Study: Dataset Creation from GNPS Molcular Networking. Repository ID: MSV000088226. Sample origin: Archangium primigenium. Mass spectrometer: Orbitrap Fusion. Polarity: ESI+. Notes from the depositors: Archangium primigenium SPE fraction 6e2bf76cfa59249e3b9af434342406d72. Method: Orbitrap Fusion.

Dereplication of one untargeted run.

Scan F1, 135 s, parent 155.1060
[43.0177] 297 <C2H3O+>;
[43.0541] 61 <C3H7+>;
[45.0334] 55 <C2H5O+>;
[55.0541] 52 <C4H7+>;
[57.0333] 152 <C3H5O+ loss of C6H10O>;
[57.0697] 119 <C4H9+ loss of C5H6O2>;
[59.0490] 59 <C3H7O+ loss of C6H8O>;
[67.0540] 201 <C5H7+ loss of C4H8O2>;
[69.0697] 114 <C5H9+ loss of C4H6O2>;
[71.0489] 267 <C4H7O+ loss of C5H8O>;
[81.0696] 283 <C6H9+ loss of C3H6O2>;
[83.0489] 45 <C5H7O+ loss of C4H8O>;
[83.0853] 53 <C6H11+ loss of C3H4O2>;
[85.0645] 179 <C5H9O+ loss of C4H6O>;
[93.0695] 318 <C7H9+ loss of C2H6O2>;
[95.0488] 109 <C6H7O+ loss of C3H8O>;
[95.0852] 477 <C7H11+ loss of C2H4O2>;
[97.0644] 114 <C6H9O+ loss of C3H6O>;
[97.1008] 42 <C7H13+ loss of C2H2O2>;
[98.9838] 82;
[99.0437] 83 <C5H7O2+ loss of C4H8>;
[99.0801] 48 <C6H11O+ loss of C3H4O>;
[109.0644] 105 <C7H9O+ loss of C2H6O>;
[109.1008] 999 <C8H13+ loss of CH2O2>;
[110.1040] 68;
[111.0800] 155 <C7H11O+ loss of C2H4O>;
[113.0593] 49 <C6H9O2+ loss of C3H6>;
[113.0705] 69;
[113.0957] 106 <C7H13O+ loss of C2H2O>;
[119.0851] 61 <C9H11+ loss of 2 H2O>;
[127.0751] 53 <C7H11O2+ loss of C2H4>;
[127.1114] 52 <C8H15O+ loss of CO>;
[137.0593] 53;
[137.0957] 370 <C9H13O+ loss of H2O>;
[137.1320] 169;
[155.1062] 638 <C9H15O2+ precursor>
ID: The ion is C9H15O2+.

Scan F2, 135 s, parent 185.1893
[43.0177] 42 <C2H3O+>;
[43.0541] 29;
[55.0541] 466 <C4H7+>;
[57.0334] 23;
[57.0697] 280 <C4H9+>;
[59.0490] 71 <C3H7O+>;
[69.0697] 999 <C5H9+>;
[70.0730] 34;
[71.0489] 76 <C4H7O+>;
[71.0853] 174 <C5H11+>;
[73.0646] 40 <C4H9O+>;
[81.0695] 27;
[83.0852] 517 <C6H11+>;
[85.0644] 26;
[85.1009] 112 <C6H13+>;
[87.0802] 28;
[95.0852] 36;
[97.1008] 643 <C7H13+ loss of C5H12O>;
[98.1043] 32;
[99.0801] 24;
[101.0957] 27;
[107.0852] 72;
[109.0643] 23;
[109.1007] 41;
[111.0800] 28;
[111.1164] 295 <C8H15+ loss of C4H10O>;
[121.1007] 46;
[123.1165] 38;
[125.0594] 37;
[125.0957] 37;
[125.1321] 24;
[139.1112] 36;
[141.0905] 49;
[167.1061] 60;
[167.1426] 33;
[185.1893] 27 <C12H25O+ precursor>
ID: Likely formula C12H24O ([M+H]+, ion C12H25O+).

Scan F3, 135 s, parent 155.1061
[43.0177] 287 <C2H3O+>;
[43.0541] 59 <C3H7+>;
[45.0334] 58 <C2H5O+>;
[55.0540] 53 <C4H7+>;
[57.0333] 152 <C3H5O+ loss of C6H10O>;
[57.0697] 124 <C4H9+ loss of C5H6O2>;
[59.0490] 58 <C3H7O+ loss of C6H8O>;
[67.0540] 198 <C5H7+ loss of C4H8O2>;
[69.0697] 108 <C5H9+ loss of C4H6O2>;
[71.0489] 265 <C4H7O+ loss of C5H8O>;
[81.0696] 279 <C6H9+ loss of C3H6O2>;
[83.0489] 44 <C5H7O+ loss of C4H8O>;
[83.0852] 45 <C6H11+ loss of C3H4O2>;
[85.0645] 172 <C5H9O+ loss of C4H6O>;
[93.0695] 303 <C7H9+ loss of C2H6O2>;
[95.0488] 108 <C6H7O+ loss of C3H8O>;
[95.0851] 506 <C7H11+ loss of C2H4O2>;
[97.0644] 115 <C6H9O+ loss of C3H6O>;
[97.1008] 51 <C7H13+ loss of C2H2O2>;
[98.9838] 89;
[99.0436] 82 <C5H7O2+ loss of C4H8>;
[99.0800] 48 <C6H11O+ loss of C3H4O>;
[109.0644] 119 <C7H9O+ loss of C2H6O>;
[109.1007] 999 <C8H13+ loss of CH2O2>;
[110.1040] 72;
[111.0800] 135 <C7H11O+ loss of C2H4O>;
[113.0593] 50 <C6H9O2+ loss of C3H6>;
[113.0705] 75;
[113.0956] 110 <C7H13O+ loss of C2H2O>;
[119.0850] 57 <C9H11+ loss of 2 H2O>;
[127.0750] 56 <C7H11O2+ loss of C2H4>;
[127.1113] 50 <C8H15O+ loss of CO>;
[137.0592] 47;
[137.0956] 340 <C9H13O+ loss of H2O>;
[137.1320] 149;
[155.1061] 598 <C9H15O2+ precursor>
ID: The ion is C9H15O2+.

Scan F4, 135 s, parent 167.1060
[43.0177] 254 <C2H3O+>;
[55.0541] 253 <C4H7+>;
[57.0333] 72 <C3H5O+>;
[57.0697] 135 <C4H9+>;
[59.0490] 87 <C3H7O+>;
[69.0697] 402 <C5H9+ loss of C5H6O2>;
[73.0645] 185 <C4H9O+ loss of C6H6O>;
[79.0540] 56 <C6H7+ loss of C4H8O2>;
[81.0696] 121 <C6H9+ loss of C4H6O2>;
[83.0853] 185 <C6H11+ loss of C4H4O2>;
[85.0645] 60 <C5H9O+ loss of C5H6O>;
[89.0594] 75;
[93.0695] 116 <C7H9+ loss of C3H6O2>;
[95.0852] 78 <C7H11+ loss of C3H4O2>;
[97.0644] 85 <C6H9O+ loss of C4H6O>;
[97.1008] 145 <C7H13+ loss of C3H2O2>;
[105.0331] 147 <C7H5O+ loss of C3H10O>;
[107.0851] 368 <C8H11+ loss of C2H4O2>;
[109.0644] 203 <C7H9O+ loss of C3H6O>;
[109.1007] 79 <C8H13+ loss of C2H2O2>;
[111.0437] 63 <C6H7O2+ loss of C4H8>;
[111.0800] 83 <C7H11O+ loss of C3H4O>;
[121.1007] 330 <C9H13+ loss of CH2O2>;
[123.0800] 112 <C8H11O+ loss of C2H4O>;
[123.1165] 77 <C9H15+ loss of CO2>;
[125.0593] 93 <C7H9O2+ loss of C3H6>;
[125.0956] 144 <C8H13O+ loss of C2H2O>;
[131.0853] 62 <C10H11+ loss of 2 H2O>;
[139.0751] 58 <C8H11O2+ loss of C2H4>;
[139.1114] 86 <C9H15O+ loss of CO>;
[139.1224] 71;
[149.0444] 291;
[149.0957] 241 <C10H13O+ loss of H2O>;
[149.1320] 130;
[151.0959] 65;
[167.1062] 999 <C10H15O2+ precursor>
ID: The ion is C10H15O2+.

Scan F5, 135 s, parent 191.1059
[45.0334] 37;
[57.0333] 29;
[57.0697] 141 <C4H9+>;
[59.0490] 564 <C3H7O+>;
[69.0697] 49 <C5H9+>;
[73.0282] 999 <C3H5O2+>;
[73.0645] 26;
[74.0315] 69;
[81.0695] 39;
[83.0852] 70 <C6H11+>;
[93.0695] 39;
[95.0852] 65 <C7H11+ loss of C5H4O2>;
[105.0696] 36;
[107.0851] 92 <C8H11+ loss of C4H4O2>;
[109.1008] 55 <C8H13+ loss of C4H2O2>;
[111.1165] 30;
[115.0749] 28;
[119.0851] 30;
[121.1008] 105 <C9H13+ loss of C3H2O2>;
[131.0851] 84 <C10H11+ loss of C2H4O2>;
[133.1007] 84 <C10H13+ loss of C2H2O2>;
[135.0799] 27;
[135.1164] 238 <C10H15+ loss of C2O2>;
[144.0651] 583;
[145.0686] 110;
[145.1008] 124 <C11H13+ loss of CH2O2>;
[147.1164] 33;
[149.0956] 52 <C10H13O+ loss of C2H2O>;
[149.1319] 55;
[163.1112] 42 <C11H15O+ loss of CO>;
[173.0956] 95 <C12H13O+ loss of H2O>;
[173.1320] 72;
[174.0544] 181;
[175.1475] 281;
[176.1508] 52;
[191.1062] 150 <C12H15O2+ precursor>
ID: The ion is C12H15O2+.

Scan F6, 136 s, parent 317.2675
[50.0585] 33;
[55.0540] 27;
[57.0697] 744 <C4H9+>;
[59.0489] 53 <C3H7O+>;
[69.0697] 42 <C5H9+>;
[71.0853] 565 <C5H11+>;
[72.0885] 33;
[73.0282] 999 <C3H5O2+>;
[75.0437] 62 <C3H7O2+>;
[83.0851] 33;
[85.1009] 348 <C6H13+>;
[87.0437] 30;
[93.0697] 32;
[95.0851] 73 <C7H11+>;
[102.0546] 83;
[109.1008] 60 <C8H13+>;
[133.1008] 41 <C10H13+>;
[149.1316] 32;
[159.1165] 37;
[173.1318] 29;
[225.0592] 38;
[257.2262] 33;
[299.2703] 39
ID: Likely formula C18H36O4 ([M+H]+, ion C18H37O4+).

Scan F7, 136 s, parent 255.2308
[57.0697] 999 <C4H9+>;
[59.0489] 228 <C3H7O+>;
[69.0696] 468 <C5H9+>;
[71.0489] 241 <C4H7O+>;
[71.0853] 313 <C5H11+>;
[81.0696] 293 <C6H9+>;
[83.0852] 538 <C6H11+>;
[85.0645] 165 <C5H9O+>;
[85.1009] 186 <C6H13+>;
[87.0438] 155 <C4H7O2+>;
[93.0696] 168 <C7H9+>;
[95.0851] 467 <C7H11+>;
[97.0644] 211 <C6H9O+>;
[97.1008] 352 <C7H13+>;
[99.0437] 176 <C5H7O2+>;
[107.0850] 225 <C8H11+>;
[109.1008] 414 <C8H13+>;
[111.0802] 194 <C7H11O+>;
[111.1165] 184 <C8H15+>;
[119.0852] 159 <C9H11+>;
[121.1008] 278 <C9H13+>;
[123.0798] 164 <C8H11O+>;
[123.1165] 221 <C9H15+>;
[125.0957] 175 <C8H13O+>;
[135.1165] 282 <C10H15+>;
[139.1112] 174 <C9H15O+>;
[149.1321] 199;
[151.1115] 155;
[159.1165] 167;
[161.1321] 172;
[183.1010] 196;
[209.1530] 178;
[219.1372] 158;
[219.1738] 283;
[237.1478] 199;
[237.1842] 239
ID: Likely formula C16H30O2 ([M+H]+, ion C16H31O2+).

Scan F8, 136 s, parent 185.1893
[43.0177] 42 <C2H3O+>;
[43.0541] 35;
[55.0541] 468 <C4H7+>;
[57.0697] 300 <C4H9+>;
[59.0490] 66 <C3H7O+>;
[69.0697] 999 <C5H9+>;
[70.0730] 37;
[71.0489] 73 <C4H7O+>;
[71.0853] 198 <C5H11+>;
[73.0645] 44 <C4H9O+>;
[81.0695] 37;
[83.0852] 506 <C6H11+>;
[84.0886] 26;
[85.1009] 110 <C6H13+>;
[87.0801] 33;
[95.0852] 33;
[97.0644] 26;
[97.1008] 614 <C7H13+ loss of C5H12O>;
[98.1042] 28;
[101.0957] 25;
[107.0852] 68;
[109.0644] 34;
[109.1007] 41;
[111.0800] 25;
[111.1164] 307 <C8H15+ loss of C4H10O>;
[115.1115] 26;
[121.1007] 43;
[123.1165] 36;
[125.0593] 32;
[125.0955] 28;
[125.1322] 26;
[139.1112] 37;
[141.0905] 53;
[149.1320] 30;
[167.1062] 63;
[167.1426] 30
ID: Likely formula C12H24O ([M+H]+, ion C12H25O+).

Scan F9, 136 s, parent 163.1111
[41.0385] 17;
[43.0177] 478 <C2H3O+>;
[44.0210] 17;
[45.0334] 999 <C2H5O+>;
[55.0541] 147 <C4H7+>;
[57.0697] 309 <C4H9+>;
[59.0490] 85 <C3H7O+>;
[70.0649] 27;
[72.0441] 24;
[73.0282] 91;
[73.0646] 97 <C4H9O+ loss of C7H6>;
[81.0695] 21;
[83.0852] 64 <C6H11+ loss of C5H4O>;
[87.0438] 24;
[88.0754] 55;
[89.0594] 393;
[93.0695] 31;
[101.0594] 23;
[101.0957] 118;
[105.0331] 34;
[105.0695] 473 <C8H9+ loss of C3H6O>;
[107.0699] 120;
[107.0851] 51 <C8H11+ loss of C3H4O>;
[116.0702] 580;
[117.0736] 93;
[119.0850] 29;
[121.0644] 316 <C8H9O+ loss of C3H6>;
[121.1006] 41 <C9H13+ loss of C2H2O>;
[122.0671] 21;
[122.0960] 389;
[135.0800] 16;
[135.1164] 25;
[144.0650] 33;
[145.0641] 39;
[145.1008] 44 <C11H13+ loss of H2O>;
[163.1112] 380 <C11H15O+ precursor>
ID: The ion is C11H15O+.

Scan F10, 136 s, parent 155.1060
[43.0177] 280 <C2H3O+>;
[43.0541] 60 <C3H7+>;
[45.0334] 53 <C2H5O+>;
[55.0540] 55 <C4H7+>;
[57.0333] 132 <C3H5O+ loss of C6H10O>;
[57.0697] 118 <C4H9+ loss of C5H6O2>;
[59.0490] 57 <C3H7O+ loss of C6H8O>;
[67.0540] 200 <C5H7+ loss of C4H8O2>;
[69.0696] 102 <C5H9+ loss of C4H6O2>;
[71.0489] 269 <C4H7O+ loss of C5H8O>;
[81.0696] 281 <C6H9+ loss of C3H6O2>;
[83.0488] 46 <C5H7O+ loss of C4H8O>;
[83.0852] 43 <C6H11+ loss of C3H4O2>;
[85.0645] 171 <C5H9O+ loss of C4H6O>;
[93.0695] 317 <C7H9+ loss of C2H6O2>;
[95.0488] 111 <C6H7O+ loss of C3H8O>;
[95.0852] 486 <C7H11+ loss of C2H4O2>;
[97.0644] 108 <C6H9O+ loss of C3H6O>;
[97.1007] 41 <C7H13+ loss of C2H2O2>;
[98.9838] 85;
[99.0436] 83 <C5H7O2+ loss of C4H8>;
[99.0800] 46 <C6H11O+ loss of C3H4O>;
[109.0644] 121 <C7H9O+ loss of C2H6O>;
[109.1008] 999 <C8H13+ loss of CH2O2>;
[110.1041] 78;
[111.0800] 141 <C7H11O+ loss of C2H4O>;
[113.0594] 44 <C6H9O2+ loss of C3H6>;
[113.0705] 66;
[113.0957] 111 <C7H13O+ loss of C2H2O>;
[119.0850] 57 <C9H11+ loss of 2 H2O>;
[127.0750] 50 <C7H11O2+ loss of C2H4>;
[127.1112] 52 <C8H15O+ loss of CO>;
[137.0593] 51;
[137.0957] 344 <C9H13O+ loss of H2O>;
[137.1320] 151;
[155.1061] 593 <C9H15O2+ precursor>
ID: The ion is C9H15O2+.

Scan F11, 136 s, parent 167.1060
[43.0177] 259 <C2H3O+>;
[55.0541] 299 <C4H7+>;
[57.0333] 70 <C3H5O+>;
[57.0697] 145 <C4H9+>;
[59.0490] 92 <C3H7O+>;
[69.0697] 402 <C5H9+ loss of C5H6O2>;
[71.0489] 56 <C4H7O+ loss of C6H8O>;
[73.0646] 173 <C4H9O+ loss of C6H6O>;
[81.0696] 108 <C6H9+ loss of C4H6O2>;
[83.0852] 169 <C6H11+ loss of C4H4O2>;
[85.0646] 62 <C5H9O+ loss of C5H6O>;
[89.0594] 68;
[93.0695] 119 <C7H9+ loss of C3H6O2>;
[95.0851] 82 <C7H11+ loss of C3H4O2>;
[97.0645] 85 <C6H9O+ loss of C4H6O>;
[97.1008] 141 <C7H13+ loss of C3H2O2>;
[105.0331] 156 <C7H5O+ loss of C3H10O>;
[107.0851] 322 <C8H11+ loss of C2H4O2>;
[109.0644] 213 <C7H9O+ loss of C3H6O>;
[109.1008] 81 <C8H13+ loss of C2H2O2>;
[111.0436] 66 <C6H7O2+ loss of C4H8>;
[111.0799] 84 <C7H11O+ loss of C3H4O>;
[121.1008] 301 <C9H13+ loss of CH2O2>;
[123.0801] 73 <C8H11O+ loss of C2H4O>;
[123.1165] 63 <C9H15+ loss of CO2>;
[125.0594] 70 <C7H9O2+ loss of C3H6>;
[125.0957] 129 <C8H13O+ loss of C2H2O>;
[131.0851] 72 <C10H11+ loss of 2 H2O>;
[139.0749] 66 <C8H11O2+ loss of C2H4>;
[139.1114] 83 <C9H15O+ loss of CO>;
[139.1225] 60;
[149.0444] 249;
[149.0956] 237 <C10H13O+ loss of H2O>;
[149.1319] 117;
[151.0960] 55;
[167.1062] 999 <C10H15O2+ precursor>
ID: The ion is C10H15O2+.

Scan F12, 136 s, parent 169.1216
[43.0177] 333 <C2H3O+>;
[43.0541] 48 <C3H7+>;
[45.0334] 59 <C2H5O+>;
[55.0541] 59 <C4H7+>;
[57.0333] 137 <C3H5O+>;
[57.0697] 89 <C4H9+>;
[59.0490] 58 <C3H7O+>;
[67.0540] 66 <C5H7+>;
[69.0697] 126 <C5H9+>;
[71.0489] 196 <C4H7O+ loss of C6H10O>;
[81.0696] 275 <C6H9+ loss of C4H8O2>;
[83.0852] 62 <C6H11+ loss of C4H6O2>;
[85.0645] 76 <C5H9O+ loss of C5H8O>;
[89.0594] 69;
[93.0695] 158 <C7H9+ loss of C3H8O2>;
[95.0488] 60 <C6H7O+ loss of C4H10O>;
[95.0852] 268 <C7H11+ loss of C3H6O2>;
[99.0801] 62 <C6H11O+ loss of C4H6O>;
[107.0851] 736 <C8H11+ loss of C2H6O2>;
[108.0885] 68;
[109.0644] 248 <C7H9O+ loss of C3H8O>;
[109.1008] 330 <C8H13+ loss of C2H4O2>;
[111.0437] 53 <C6H7O2+ loss of C4H10>;
[111.0800] 75 <C7H11O+ loss of C3H6O>;
[123.0801] 184 <C8H11O+ loss of C2H6O>;
[123.1164] 999 <C9H15+ loss of CH2O2>;
[124.1198] 53;
[125.0594] 58 <C7H9O2+ loss of C3H8>;
[125.0956] 49 <C8H13O+ loss of C2H4O>;
[127.0749] 80 <C7H11O2+ loss of C3H6>;
[133.1008] 108 <C10H13+ loss of 2 H2O>;
[141.0906] 58 <C8H13O2+ loss of C2H4>;
[151.0750] 131;
[151.1113] 482 <C10H15O+ loss of H2O>;
[151.1476] 83;
[169.1218] 507 <C10H17O2+ precursor>
ID: Likely formula C10H16O2 ([M+H]+, ion C10H17O2+).

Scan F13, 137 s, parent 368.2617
[57.0334] 27;
[57.0697] 65 <C4H9+>;
[59.0490] 274 <C3H7O+>;
[60.0523] 12;
[69.0697] 25;
[71.0853] 31;
[73.0281] 104 <C3H5O2+>;
[77.0327] 12;
[83.0852] 32;
[87.0437] 224 <C4H7O2+>;
[97.1010] 14;
[99.0798] 13;
[101.0593] 999 <C5H9O2+>;
[102.0626] 41;
[103.8525] 13;
[103.8663] 11;
[117.0908] 56 <C6H13O2+>;
[122.1266] 13;
[149.0447] 21;
[159.1015] 14;
[167.0549] 34;
[247.7923] 11;
[299.0608] 30;
[362.6942] 12
ID: Likely formula C17H34O7 ([M+NH4]+, ion C17H38NO7+).

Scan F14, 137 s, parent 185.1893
[43.0177] 36;
[43.0541] 30;
[55.0540] 461 <C4H7+>;
[57.0333] 23;
[57.0697] 294 <C4H9+>;
[59.0489] 63 <C3H7O+>;
[69.0697] 999 <C5H9+>;
[70.0730] 38;
[71.0489] 73 <C4H7O+>;
[71.0853] 188 <C5H11+>;
[73.0645] 42 <C4H9O+>;
[81.0697] 27;
[83.0852] 490 <C6H11+>;
[85.0645] 26;
[85.1009] 108 <C6H13+>;
[87.0801] 33;
[95.0851] 35;
[97.0645] 28;
[97.1008] 636 <C7H13+ loss of C5H12O>;
[98.1041] 32;
[107.0851] 65;
[109.0643] 23;
[109.1008] 39;
[111.1164] 305 <C8H15+ loss of C4H10O>;
[115.1112] 22;
[121.1008] 42;
[123.1164] 34;
[125.0592] 38;
[125.0956] 30;
[125.1320] 33;
[139.1114] 46;
[141.0905] 46;
[149.0958] 26;
[149.1319] 24;
[167.1062] 56;
[167.1423] 30
ID: Likely formula C12H24O ([M+H]+, ion C12H25O+).

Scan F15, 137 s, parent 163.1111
[41.0384] 19;
[43.0177] 491 <C2H3O+>;
[45.0333] 999 <C2H5O+>;
[46.0367] 16;
[55.0540] 155 <C4H7+>;
[57.0697] 330 <C4H9+>;
[59.0489] 89 <C3H7O+>;
[70.0649] 28;
[72.0441] 22;
[73.0281] 101;
[73.0645] 91 <C4H9O+ loss of C7H6>;
[81.0694] 23;
[83.0852] 58 <C6H11+ loss of C5H4O>;
[87.0437] 22;
[88.0753] 51;
[89.0593] 409;
[93.0695] 26;
[101.0956] 133;
[105.0331] 44 <C7H5O+ loss of C4H10>;
[105.0694] 475 <C8H9+ loss of C3H6O>;
[107.0698] 132;
[107.0851] 61 <C8H11+ loss of C3H4O>;
[116.0701] 577;
[117.0735] 83;
[119.0850] 33;
[121.0643] 316 <C8H9O+ loss of C3H6>;
[121.1007] 37;
[122.0677] 14;
[122.0959] 389;
[134.0808] 14;
[135.0798] 26;
[135.1163] 26;
[144.0648] 23;
[145.0639] 39;
[145.1006] 40;
[163.1111] 367 <C11H15O+ precursor>
ID: The ion is C11H15O+.

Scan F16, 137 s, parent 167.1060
[43.0177] 280 <C2H3O+>;
[55.0541] 263 <C4H7+>;
[57.0333] 71 <C3H5O+>;
[57.0697] 129 <C4H9+>;
[59.0490] 102 <C3H7O+>;
[69.0697] 444 <C5H9+ loss of C5H6O2>;
[73.0646] 164 <C4H9O+ loss of C6H6O>;
[79.0539] 67 <C6H7+ loss of C4H8O2>;
[81.0696] 110 <C6H9+ loss of C4H6O2>;
[83.0852] 190 <C6H11+ loss of C4H4O2>;
[85.0646] 63 <C5H9O+ loss of C5H6O>;
[89.0594] 75;
[93.0695] 134 <C7H9+ loss of C3H6O2>;
[95.0852] 103 <C7H11+ loss of C3H4O2>;
[97.0645] 92 <C6H9O+ loss of C4H6O>;
[97.1008] 159 <C7H13+ loss of C3H2O2>;
[105.0331] 162 <C7H5O+ loss of C3H10O>;
[107.0851] 392 <C8H11+ loss of C2H4O2>;
[109.0644] 215 <C7H9O+ loss of C3H6O>;
[109.1008] 80 <C8H13+ loss of C2H2O2>;
[111.0437] 66 <C6H7O2+ loss of C4H8>;
[111.0800] 97 <C7H11O+ loss of C3H4O>;
[121.1008] 346 <C9H13+ loss of CH2O2>;
[123.0802] 85 <C8H11O+ loss of C2H4O>;
[123.1163] 68 <C9H15+ loss of CO2>;
[125.0594] 64 <C7H9O2+ loss of C3H6>;
[125.0957] 142 <C8H13O+ loss of C2H2O>;
[131.0850] 81 <C10H11+ loss of 2 H2O>;
[139.0752] 63 <C8H11O2+ loss of C2H4>;
[139.1114] 70 <C9H15O+ loss of CO>;
[139.1223] 59;
[149.0444] 284;
[149.0956] 237 <C10H13O+ loss of H2O>;
[149.1320] 132;
[151.0959] 60;
[167.1062] 999 <C10H15O2+ precursor>
ID: The ion is C10H15O2+.

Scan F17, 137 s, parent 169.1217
[43.0177] 353 <C2H3O+>;
[45.0333] 52 <C2H5O+>;
[55.0541] 55 <C4H7+>;
[57.0333] 127 <C3H5O+>;
[57.0697] 93 <C4H9+>;
[59.0490] 55 <C3H7O+>;
[67.0540] 63 <C5H7+>;
[69.0697] 127 <C5H9+>;
[71.0489] 206 <C4H7O+ loss of C6H10O>;
[81.0696] 292 <C6H9+ loss of C4H8O2>;
[83.0853] 73 <C6H11+ loss of C4H6O2>;
[85.0644] 91 <C5H9O+ loss of C5H8O>;
[89.0594] 81;
[93.0695] 171 <C7H9+ loss of C3H8O2>;
[95.0488] 68 <C6H7O+ loss of C4H10O>;
[95.0852] 275 <C7H11+ loss of C3H6O2>;
[99.0437] 54 <C5H7O2+ loss of C5H10>;
[99.0801] 68 <C6H11O+ loss of C4H6O>;
[107.0851] 779 <C8H11+ loss of C2H6O2>;
[108.0885] 53;
[109.0644] 271 <C7H9O+ loss of C3H8O>;
[109.1007] 340 <C8H13+ loss of C2H4O2>;
[111.0436] 57 <C6H7O2+ loss of C4H10>;
[111.0800] 80 <C7H11O+ loss of C3H6O>;
[113.0594] 51 <C6H9O2+ loss of C4H8>;
[123.0800] 162 <C8H11O+ loss of C2H6O>;
[123.1164] 999 <C9H15+ loss of CH2O2>;
[124.1197] 75;
[125.0593] 65 <C7H9O2+ loss of C3H8>;
[125.0957] 56 <C8H13O+ loss of C2H4O>;
[127.0749] 88 <C7H11O2+ loss of C3H6>;
[133.1008] 109 <C10H13+ loss of 2 H2O>;
[151.0749] 134;
[151.1113] 445 <C10H15O+ loss of H2O>;
[151.1476] 84;
[169.1217] 497 <C10H17O2+ precursor>
ID: Likely formula C10H16O2 ([M+H]+, ion C10H17O2+).

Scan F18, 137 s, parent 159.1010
[43.0177] 999 <C2H3O+>;
[43.0541] 63 <C3H7+>;
[46.0286] 124;
[55.0540] 94 <C4H7+>;
[57.0333] 184 <C3H5O+>;
[57.0697] 253 <C4H9+>;
[59.0490] 99 <C3H7O+>;
[60.0442] 65;
[69.0697] 130 <C5H9+ loss of C3H6O3>;
[70.0730] 68;
[71.0489] 175 <C4H7O+ loss of C4H8O2>;
[72.0441] 85;
[73.0282] 178 <C3H5O2+ loss of C5H10O>;
[81.0695] 127 <C6H9+ loss of C2H6O3>;
[83.0489] 88 <C5H7O+ loss of C3H8O2>;
[85.0645] 89 <C5H9O+ loss of C3H6O2>;
[87.0438] 145 <C4H7O2+ loss of C4H8O>;
[95.0852] 240 <C7H11+ loss of CH2O2 + H2O>;
[97.0644] 136 <C6H9O+ loss of C2H6O2>;
[97.1009] 76 <C7H13+ loss of CH2O3>;
[98.1042] 64;
[99.0437] 120 <C5H7O2+ loss of C3H8O>;
[99.0801] 206 <C6H11O+ loss of C2H4O2>;
[102.0909] 288;
[113.0593] 66 <C6H9O2+ loss of C2H6O>;
[113.0957] 207 <C7H13O+ loss of CH2O2>;
[114.0545] 267;
[117.0695] 160;
[123.0801] 96 <C8H11O+ loss of 2 H2O>;
[123.1164] 75;
[127.0386] 95;
[131.0851] 185;
[140.1147] 69;
[141.0906] 496 <C8H13O2+ loss of H2O>;
[141.1269] 98;
[145.0643] 165
ID: Likely formula C8H14O3 ([M+H]+, ion C8H15O3+).
